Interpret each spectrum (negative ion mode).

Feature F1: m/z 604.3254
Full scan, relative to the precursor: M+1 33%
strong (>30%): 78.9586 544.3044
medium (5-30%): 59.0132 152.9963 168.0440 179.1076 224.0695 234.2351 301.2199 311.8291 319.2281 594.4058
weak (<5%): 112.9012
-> Ion formula C29H51NO10P-; adduct and structure open. Class: Glycerophospholipids. Estimated probability 0.99. Retention time: 11.8 min. CE 40.

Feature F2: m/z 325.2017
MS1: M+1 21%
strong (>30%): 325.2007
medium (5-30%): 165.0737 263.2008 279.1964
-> Ion formula C18H29O5-; adduct and structure open. Estimated probability 1.00. Retention time: 11.8 min. CE 40.

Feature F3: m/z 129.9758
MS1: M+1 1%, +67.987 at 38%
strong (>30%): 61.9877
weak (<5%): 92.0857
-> Unknown. Retention time: 11.9 min. CE 40.

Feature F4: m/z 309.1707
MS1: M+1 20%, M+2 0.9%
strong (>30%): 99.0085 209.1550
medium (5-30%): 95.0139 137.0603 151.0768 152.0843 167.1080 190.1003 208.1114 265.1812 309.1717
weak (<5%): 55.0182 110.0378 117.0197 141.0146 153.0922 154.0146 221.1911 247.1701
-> Peaks explained: 209.1550 C13H21O2-, 99.0085 C4H3O3-. Ion formula C17H25O5-; adduct and structure open. Estimated probability 1.00. Retention time: 12.0 min. CE 40.

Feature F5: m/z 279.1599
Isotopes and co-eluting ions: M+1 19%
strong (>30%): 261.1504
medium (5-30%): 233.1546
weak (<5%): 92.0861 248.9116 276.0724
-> Assigned ions: 261.1504 C16H21O3-, 233.1546 C15H21O2-. Ion formula C16H23O4-; adduct and structure open. Estimated probability 1.00. Retention time: 12.1 min. CE 40.

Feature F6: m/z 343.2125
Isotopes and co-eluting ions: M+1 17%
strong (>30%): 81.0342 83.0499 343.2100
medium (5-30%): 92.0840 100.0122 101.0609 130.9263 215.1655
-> Ion C18H31O6-, likely [M-H]- of C18H32O6; structure open. Estimated probability 0.98. Retention time: 12.3 min. CE 40.
Chance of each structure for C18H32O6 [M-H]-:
- O=C(O)CCCCCCCCCCCOC(=O)CCCCC(=O)O (in silico) (0.16)
- something else (0.84)

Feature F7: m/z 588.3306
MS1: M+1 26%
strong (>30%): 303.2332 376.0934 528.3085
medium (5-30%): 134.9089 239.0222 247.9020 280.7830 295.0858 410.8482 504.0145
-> Fragments are those of a lysophosphatidylcholine. Mass fits LPC 20:4, C28H50NO7P, as [M+HCOO]-. Retention time: 12.5 min. CE 40.

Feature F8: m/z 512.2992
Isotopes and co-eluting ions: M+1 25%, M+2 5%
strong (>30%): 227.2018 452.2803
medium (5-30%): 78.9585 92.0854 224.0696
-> Level 3: LPC 14:0 | C22H46NO7P | [M+HCOO]-. The spectrum gives chain length, not branching or attachment site. Retention time: 12.6 min. CE 40.

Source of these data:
Organism or sample type: Canis lupus familiaris
MS platform: Thermo Q Exactive Orbitrap
Preparation in this study: Serum (100 µL) precipitated with 8:1:1 acetonitrile:methanol:acetone, dried, reconstituted in 0.1% formic acid; reversed-phase C18-PFP UHPLC, Q Exactive Orbitrap, positive and negative ESI separate injections.
Material: serum
Sample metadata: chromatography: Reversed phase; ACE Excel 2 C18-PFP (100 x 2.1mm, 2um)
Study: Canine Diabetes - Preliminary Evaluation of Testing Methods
